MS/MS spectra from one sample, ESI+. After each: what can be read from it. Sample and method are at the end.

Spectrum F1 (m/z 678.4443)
High: 103.0392 [C4H7O3+] 277.2170 [C18H29O2+]
Mid: 121.0650 [C8H9O+] 133.0861 [C6H13O3+] 147.0658 [C6H11O4+] 165.0915 [C10H13O2+] 233.1908 [C16H25O+] 235.1170
Low: 147.0808 209.1177 678.4531
ID: C34H64NO12+; most likely C34H60O12 as [M+NH4]+. No structure assigned. RT 6.2 min.
Possible structures for C34H60O12 [M+NH4]+ (probability): 14% CC(C)(C)CC(C)(C)c1ccc(OCCOCCOCCOCCOCCOCCOCCOCCOCCOCC(=O)O)cc1 (in silico); 14% CCCCCCCCc1ccc(OCCOCCOCCOCCOCCOCCOCCOCCOCCOCC(=O)O)cc1; 72% other

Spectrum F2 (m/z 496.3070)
High: 173.1332 [C13H17+] 227.2016 [C14H27O2+] 255.2119 [C19H27+]
Mid: 285.2072 [C16H29O4+]
Low: 184.0744 185.1335
ID: The ion is best explained as C30H42NO5+. RT 6.6 min.

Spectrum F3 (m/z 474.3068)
High: 111.0444 [C6H7O2+] 129.0551 [C6H9O3+] 211.1337 [C12H19O3+] 229.1443 [C12H21O4+] 457.2812 [C24H41O8+ loss of NH3]
Mid: 101.0600 [C5H9O2+] 141.0915 [C8H13O2+] 147.0657 [C6H11O4+] 193.1231 [C12H17O2+] 311.2229 [C18H31O4+] 329.2333 [C18H33O5+] 339.1815 357.1920 [C18H29O7+] 421.2605 [C24H37O6+ loss of 2 H2O + NH3] 439.2707 [C24H39O7+ loss of H2O + NH3]
Low: 101.0964 147.1174 175.1128 247.1550 [C12H23O5+] 321.1714
ID: Composition C24H44NO8+; not identified further. RT 4.9 min.

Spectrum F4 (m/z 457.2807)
High: 101.0599 [C5H9O2+] 111.0443 [C6H7O2+] 129.0550 [C6H9O3+] 211.1336 [C12H19O3+] 229.1442 [C12H21O4+]
Mid: 141.0915 [C8H13O2+] 147.0657 [C6H11O4+] 193.1230 [C12H17O2+] 339.1813 [C18H27O6+] 439.2701 [C24H39O7+ loss of H2O]
Low: 101.0962 [C6H13O+] 127.0758 147.1174 [C11H15+] 175.1124 [C12H15O+] 329.2334 [C18H33O5+]
ID: Tentative composition C24H41O8+. RT 4.9 min.

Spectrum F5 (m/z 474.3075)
High: 111.0445 [C6H7O2+] 129.0553 [C6H9O3+] 211.1341 [C12H19O3+] 229.1446 [C12H21O4+] 457.2820 [C24H41O8+ loss of NH3]
Mid: 101.0601 [C5H9O2+] 141.0918 [C8H13O2+] 147.0659 [C6H11O4+] 193.1235 [C12H17O2+] 247.1554 [C12H23O5+] 311.2235 [C18H31O4+] 329.2342 [C18H33O5+] 339.1819 357.1924 [C18H29O7+] 421.2608 [C24H37O6+ loss of 2 H2O + NH3] 439.2715 [C24H39O7+ loss of H2O + NH3]
Low: 147.1176 175.1125 321.1713
ID: Composition C24H44NO8+; not identified further. RT 5.1 min.

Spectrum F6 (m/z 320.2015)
High: 105.0700 [C8H9+] 320.2018 [C22H26NO+ (precursor)]
ID: Composition C22H26NO+; not identified further. RT 7.7 min.

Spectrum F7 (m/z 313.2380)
High: 213.1493 [C12H21O3+] 231.1599 [C12H23O4+ loss of C6H10] 295.2281 [C18H31O3+ loss of H2O]
Mid: 149.1330 [C11H17+] 167.1438 [C11H19O+] 195.1392 [C12H19O2+] 277.2170 [C18H29O2+ loss of 2 H2O]
Low: 159.1173 [C12H15+] 177.1277 259.2070
ID: Composition C18H33O4+; not identified further. RT 7.1 min.
Possible structures for C18H32O4 [M+H]+ (probability): 7% C=CCCCCOC(=O)CCCCCCCCCCC(=O)O (in silico); 5% 1,8-dioxacycloicosane-9,20-dione, O=C1CCCCCCCCCCC(=O)OCCCCCCO1; 88% other

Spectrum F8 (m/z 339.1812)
High: 111.0443 [C6H7O2+] 129.0550 [C6H9O3+] 221.0816 [C12H13O4+]
Mid: 101.0598 [C5H9O2+] 175.0759 [C11H11O2+] 193.0866 [C11H13O3+] 203.0712 211.1336 [C12H19O3+] 239.0921 [C12H15O5+] 303.1600 [C18H23O4+ loss of 2 H2O] 339.1807 [C18H27O6+ (precursor)]
Low: 147.0658 321.1678
ID: Tentative composition C18H27O6+. May be an in-source fragment of F3. RT 4.9 min.

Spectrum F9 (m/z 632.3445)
High: 105.0338 [C7H5O+] 149.0603 [C9H9O2+] 449.2552 [C25H37O7+]
Mid: 239.1653 [C14H23O3+]
Low: 103.0393
ID: C34H50NO10+; most likely C34H46O10 as [M+NH4]+. No structure assigned. Likely class: Benzene and substituted derivatives. RT 6.3 min.
Possible structures for C34H46O10 [M+NH4]+ (probability): 21% O=C(CCCCCCCCCCC(=O)OCCOCCOC(=O)c1ccccc1)OCCOCCOC(=O)c1ccccc1 (in silico); 79% other

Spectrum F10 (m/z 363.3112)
High: 133.0864 195.1236 [C8H19O5+]
Mid: 107.0706 151.0971 [C6H15O4+] 177.1129
Low: 97.1015 99.1173 111.1171 363.3105 [C20H43O5+ (precursor)]
ID: [M+H]+ of 3,6,9,12-Tetraoxatetracosan-1-ol (C20H42O5); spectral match. CCCCCCCCCCCCOCCOCCOCCOCCO Chain isomers are possible. RT 7.8 min.

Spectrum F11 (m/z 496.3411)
High: 104.1074 [C5H14NO+] 184.0742 [C5H15NO4P+] 496.3419 [C24H51NO7P+ (precursor)]
Mid: 478.3311 [C24H49NO6P+ loss of H2O]
Low: 258.1111
ID: Fragments are those of a lysophosphatidylcholine. Mass fits LPC 16:0, C24H50NO7P, as [M+H]+. RT 7.8 min.

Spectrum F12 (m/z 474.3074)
High: 111.0444 [C6H7O2+] 129.0551 [C6H9O3+] 211.1338 [C12H19O3+] 229.1444 [C12H21O4+] 457.2811 [C24H41O8+ loss of NH3]
Mid: 101.0600 [C5H9O2+] 141.0916 [C8H13O2+] 147.0659 [C6H11O4+] 193.1232 [C12H17O2+] 311.2230 [C18H31O4+] 329.2337 [C18H33O5+] 339.1808 357.1924 [C18H29O7+] 439.2711 [C24H39O7+ loss of H2O + NH3]
Low: 101.0965 [C6H13O+] 147.1175 247.1559 321.1712 421.2575
ID: Composition C24H44NO8+; not identified further. RT 5.3 min.

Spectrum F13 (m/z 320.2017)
High: 105.0701 [C8H9+] 320.2033 [C22H26NO+ (precursor)]
ID: C22H26NO+; most likely C22H22O as [M+NH4]+. No structure assigned. RT 7.6 min.
Possible structures for C22H22O [M+NH4]+ (probability): 16% 3,4-bis(1-phenylethyl)phenol, CC(c1ccccc1)c1ccc(O)cc1C(C)c1ccccc1; 6% 3,5-bis(1-phenylethyl)phenol, CC(c1ccccc1)c1cc(O)cc(C(C)c2ccccc2)c1; 78% other

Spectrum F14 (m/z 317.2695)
High: 255.2328 [C16H31O2+ loss of C2H6O2] 281.2484 [C18H33O2+ loss of 2 H2O]
Mid: 247.1490
Low: 95.0855 [C7H11+] 97.1008 239.1068
ID: C18H37O4+; most likely C18H36O4 as [M+H]+. No structure assigned. Likely class: Fatty Acyls. RT 8.6 min.
Possible structures for C18H36O4 [M+H]+ (probability): 16% 9,10-Dihydroxystearic acid, CCCCCCCCC(O)C(O)CCCCCCCC(=O)O; 9% 2-hydroxyethyl 10-hydroxyhexadecanoate, CCCCCCC(O)CCCCCCCCC(=O)OCCO; 4% O=C(CCCCCCCCCCCCCCCO)OCCO (in silico); 71% other

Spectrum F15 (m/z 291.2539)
High: 133.0862 151.0970 [C6H15O4+]
Mid: 107.0699 [C4H11O3+] 121.1011 [C9H13+] 247.2069 255.2113
Low: 107.0178 141.1631 185.2038 202.9189 208.9811 221.1528 231.1172 247.1106
ID: C16H35O4+; most likely C16H34O4 as [M+H]+. No structure assigned. Likely class: Organooxygen compounds. RT 6.5 min.
Possible structures for C16H34O4 [M+H]+ (probability): 31% 2-[2-(2-decoxyethoxy)ethoxy]ethanol, CCCCCCCCCCOCCOCCOCCO; 69% other

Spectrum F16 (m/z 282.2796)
High: 282.2802 [C18H36NO+ (precursor)]
Mid: 97.1015 [C7H13+] 114.0916 [C6H12NO+] 247.2431 [C18H31+ loss of H2O + NH3] 265.2538 [C18H33O+ loss of NH3]
Low: 95.0857 [C7H11+] 100.0761 [C5H10NO+] 109.1015 [C8H13+] 111.0808 [C7H11O+] 111.1171 [C8H15+] 121.1016 [C9H13+] 123.1174 [C9H15+] 125.0964 [C8H13O+] 128.1075 [C7H14NO+] 135.1175 [C10H15+] 142.1232 [C8H16NO+] 149.1330 [C11H17+] 156.1389 [C9H18NO+] 163.1484 170.1554 [C10H20NO+] 252.2701 264.2694
ID: Lipid FA 18:1 amide (C18H35NO, [M+H]+), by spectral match. Double-bond position and branching are not determined. RT 8.3 min.

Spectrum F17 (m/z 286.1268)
High: 105.0702 [C8H9+] 182.0643 [C9H12NOS+] 286.1273 [C17H20NOS+ (precursor)]
Mid: 208.0801 [C11H14NOS+ loss of C6H6]
Low: 213.0744
ID: C17H20NOS+; most likely C17H19NOS as [M+H]+. No structure assigned. Likely class: Benzene and substituted derivatives. RT 5.5 min.

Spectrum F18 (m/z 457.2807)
High: 101.0601 [C5H9O2+] 111.0444 [C6H7O2+] 129.0551 [C6H9O3+] 211.1338 [C12H19O3+] 229.1444 [C12H21O4+]
Mid: 141.0916 [C8H13O2+] 147.0658 [C6H11O4+] 193.1232 [C12H17O2+] 339.1815 [C18H27O6+]
Low: 101.0964 [C6H13O+] 147.1175 175.1125 329.2337 [C18H33O5+] 439.2708 [C24H39O7+ loss of H2O] 457.2811 [C24H41O8+ (precursor)]
ID: Tentative composition C24H41O8+. RT 4.8 min.

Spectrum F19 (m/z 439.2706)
High: 111.0444 [C6H7O2+] 129.0551 [C6H9O3+] 147.1174 [C11H15+] 175.1126 [C12H15O+] 193.1232 [C12H17O2+] 211.1339 [C12H19O3+] 439.2707 [C24H39O7+ (precursor)]
Mid: 101.0600 [C5H9O2+] 105.0703 [C8H9+] 109.0651 [C7H9O+] 119.0860 [C9H11+] 127.0760 [C7H11O2+] 131.0860 [C10H11+] 133.1019 [C10H13+] 149.0968 [C10H13O+] 157.1020 [C12H13+] 165.1282 [C11H17O+] 311.2227 [C18H31O4+] 321.1711 [C18H25O5+] 403.2498 [C24H35O5+ loss of 2 H2O] 421.2595 [C24H37O6+ loss of H2O]
Low: 91.0545 [C7H7+]
ID: Composition C24H39O7+; not identified further. RT 5.0 min.

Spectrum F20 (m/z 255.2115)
High: 173.1331 [C13H17+ loss of C6H10] 255.2115 [C19H27+ (precursor)]
Mid: 109.1014 [C8H13+] 133.1014 [C10H13+] 159.1174 [C12H15+ loss of C7H12] 185.1331 [C14H17+ loss of C5H10] 199.1489 [C15H19+ loss of C4H8] 213.1647 [C16H21+ loss of C3H6]
Low: 95.0858 [C7H11+] 97.1015 [C7H13+] 131.0859 [C10H11+] 143.0863 [C11H11+] 147.1179 [C11H15+] 157.1023 [C12H13+ loss of C7H14] 171.1177 [C13H15+ loss of C6H12] 187.1499
ID: Composition C19H27+; not identified further. RT 7.3 min.

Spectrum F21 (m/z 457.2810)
High: 111.0443 [C6H7O2+] 129.0550 [C6H9O3+] 211.1337 [C12H19O3+] 229.1443 [C12H21O4+]
Mid: 101.0600 [C5H9O2+] 141.0915 [C8H13O2+] 147.0657 [C6H11O4+] 193.1230 [C12H17O2+] 339.1816 [C18H27O6+]
Low: 101.0964 [C6H13O+] 147.1172 175.1124 329.2337 439.2702 [C24H39O7+ loss of H2O]
ID: Tentative composition C24H41O8+. RT 5.1 min.

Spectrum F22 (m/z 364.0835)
High: 364.0835 [C21H18NOS2+ (precursor)]
Mid: 105.0701 [C8H9+] 260.0207 [C13H10NOS2+] 286.0365 [C15H12NOS2+ loss of C6H6]
Low: 103.0546 166.9863 167.9942 169.1015 197.0969 [C14H13O+] 325.2746
ID: C21H18NOS2+; most likely C21H17NOS2 as [M+H]+. No structure assigned. Likely class: Benzothiazoles. RT 7.3 min.

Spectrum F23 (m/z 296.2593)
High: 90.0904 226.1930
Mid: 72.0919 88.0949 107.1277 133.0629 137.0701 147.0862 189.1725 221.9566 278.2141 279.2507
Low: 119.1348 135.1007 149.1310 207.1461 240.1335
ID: Composition C18H34NO2+; not identified further. RT 6.7 min.

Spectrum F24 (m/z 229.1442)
High: 101.0601 [C5H9O2+] 111.0445 [C6H7O2+] 129.0550 [C6H9O3+] 229.1439 [C12H21O4+ (precursor)]
Mid: 101.0227 [C4H5O3+] 159.9812 193.0080 224.9347 227.2172
ID: Composition C12H21O4+; not identified further. May be an in-source fragment. RT 4.9 min.

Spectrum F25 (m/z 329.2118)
High: 187.1124 [C13H15O+] 269.1910 [C19H25O+ loss of C2H4O2] 329.2136 [C21H29O3+ (precursor)]
Mid: 227.1443 [C16H19O+] 227.2012 268.2643
Low: 199.1127
ID: Composition C21H29O3+; not identified further. Likely class: Prenol lipids. RT 6.8 min.

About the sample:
Species: Homo sapiens
Mass spectrometer: LTQ Orbitrap Velos
This injection: material: cells; strain: HEK293T-ACE2; treatment: mock infection
Dataset: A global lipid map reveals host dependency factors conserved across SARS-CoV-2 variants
